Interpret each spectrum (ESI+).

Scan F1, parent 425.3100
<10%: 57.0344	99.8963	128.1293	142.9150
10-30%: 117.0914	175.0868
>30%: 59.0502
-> Best structure, with high confidence: PPG (7), CC(O)COC(C)COC(C)COC(C)COC(C)COC(C)COC(C)CO (C21H44O8, [M+H]+). (p = 0.94). Retention time: 2660 s.
Chance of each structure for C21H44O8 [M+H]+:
94% PPG (7), CC(O)COC(C)COC(C)COC(C)COC(C)COC(C)COC(C)CO
6% not listed
Fragment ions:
117.0914 C6H13O2+
59.0502 C3H7O+
57.0344 C3H5O+

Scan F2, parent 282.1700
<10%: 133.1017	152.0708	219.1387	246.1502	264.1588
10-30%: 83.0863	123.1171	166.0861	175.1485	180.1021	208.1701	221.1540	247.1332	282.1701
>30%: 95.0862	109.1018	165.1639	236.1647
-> Likely formula C15H23NO4 ([M+H]+, ion C15H24NO4+). (p = 0.95). Retention time: 3330 s.
Fragment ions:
282.1701 precursor
246.1502 C15H20NO2+ loss of 2 H2O
221.1540 C14H21O2+ loss of CH3NO2
219.1387 C14H19O2+ loss of CH5NO2
208.1701 C13H22NO+ loss of C2H2O3
180.1021 C10H14NO2+
175.1485 C13H19+
165.1639 C12H21+
152.0708 C8H10NO2+
133.1017 C10H13+
123.1171 C9H15+
109.1018 C8H13+
95.0862 C7H11+
83.0863 C6H11+

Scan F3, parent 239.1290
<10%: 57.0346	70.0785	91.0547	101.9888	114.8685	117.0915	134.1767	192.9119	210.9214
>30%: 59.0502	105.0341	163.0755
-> Likely formula C13H18O4 ([M+H]+, ion C13H19O4+). (p = 0.97). Retention time: 2472 s.
Chance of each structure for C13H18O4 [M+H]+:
14% 2-[2-(2-methoxyethoxy)ethoxy]-1-phenylethanone, COCCOCCOCC(=O)c1ccccc1
9% 1-(2-hydroxypropoxy)propan-2-yl benzoate, CC(O)COCC(C)OC(=O)c1ccccc1
77% not listed
Fragment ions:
163.0755 C10H11O2+ loss of C3H8O2
105.0341 C7H5O+
59.0502 C3H7O+

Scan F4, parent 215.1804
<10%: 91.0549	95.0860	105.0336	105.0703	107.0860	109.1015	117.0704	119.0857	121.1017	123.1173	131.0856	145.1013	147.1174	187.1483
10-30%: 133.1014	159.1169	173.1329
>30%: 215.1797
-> The ion is C16H23+. (p = 1.00). Retention time: 2055 s.
Fragment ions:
215.1797 precursor
187.1483 C14H19+ loss of C2H4
173.1329 C13H17+ loss of C3H6
159.1169 C12H15+ loss of C4H8
147.1174 C11H15+ loss of C5H8
145.1013 C11H13+ loss of C5H10
133.1014 C10H13+ loss of C6H10
131.0856 C10H11+ loss of C6H12
123.1173 C9H15+ loss of C7H8
121.1017 C9H13+ loss of C7H10
119.0857 C9H11+ loss of C7H12
117.0704 C9H9+ loss of C7H14
109.1015 C8H13+
107.0860 C8H11+
105.0703 C8H9+
95.0860 C7H11+
91.0549 C7H7+

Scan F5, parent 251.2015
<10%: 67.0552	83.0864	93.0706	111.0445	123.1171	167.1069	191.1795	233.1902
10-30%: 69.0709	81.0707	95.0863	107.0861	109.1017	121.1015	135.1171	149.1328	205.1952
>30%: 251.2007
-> Likely formula C16H26O2 ([M+H]+, ion C16H27O2+). (p = 0.91). Retention time: 3840 s.
Chance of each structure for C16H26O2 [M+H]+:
11% Sclareolide, CC1(C)CCCC2(C)C1CCC1(C)OC(=O)CC12
89% not listed
Fragment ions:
251.2007 precursor
167.1069 C10H15O2+ loss of C6H12
149.1328 C11H17+
135.1171 C10H15+
123.1171 C9H15+
121.1015 C9H13+
111.0445 C6H7O2+
109.1017 C8H13+
107.0861 C8H11+
95.0863 C7H11+
93.0706 C7H9+
83.0864 C6H11+
81.0707 C6H9+
69.0709 C5H9+
67.0552 C5H7+

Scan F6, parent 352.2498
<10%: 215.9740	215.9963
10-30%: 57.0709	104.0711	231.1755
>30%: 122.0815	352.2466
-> The ion is C20H34NO4+. (p = 0.99). Retention time: 2698 s.
Fragment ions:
352.2466 precursor
231.1755 C16H23O+
122.0815 C4H12NO3+
104.0711 C4H10NO2+
57.0709 C4H9+

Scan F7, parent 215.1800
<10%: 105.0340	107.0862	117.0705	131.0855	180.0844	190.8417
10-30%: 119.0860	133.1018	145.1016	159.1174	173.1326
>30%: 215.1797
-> The ion is C16H23+. (p = 1.00). Retention time: 2081 s.
Fragment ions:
215.1797 precursor
173.1326 C13H17+ loss of C3H6
159.1174 C12H15+ loss of C4H8
145.1016 C11H13+ loss of C5H10
133.1018 C10H13+ loss of C6H10
131.0855 C10H11+ loss of C6H12
119.0860 C9H11+ loss of C7H12
117.0705 C9H9+ loss of C7H14
107.0862 C8H11+

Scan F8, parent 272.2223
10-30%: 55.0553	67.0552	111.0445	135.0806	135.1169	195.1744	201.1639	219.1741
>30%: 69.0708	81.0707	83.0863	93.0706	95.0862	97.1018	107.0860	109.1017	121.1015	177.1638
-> Likely formula C15H26O3 ([M+NH4]+, ion C15H30NO3+). (p = 0.95). Retention time: 3925 s.
Fragment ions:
177.1638 C13H21+ loss of C2H9NO3
135.1169 C10H15+
135.0806 C9H11O+
121.1015 C9H13+
111.0445 C6H7O2+
109.1017 C8H13+
107.0860 C8H11+
97.1018 C7H13+
95.0862 C7H11+
93.0706 C7H9+
83.0863 C6H11+
81.0707 C6H9+
69.0708 C5H9+
67.0552 C5H7+
55.0553 C4H7+

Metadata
Source: Streptomyces coelicolor
MS platform: Diones UltiMate 3000
Preparation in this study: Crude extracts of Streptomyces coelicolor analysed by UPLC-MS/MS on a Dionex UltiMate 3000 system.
Title: Streptomyces data August 2019
Tags: Streptomyces
Repository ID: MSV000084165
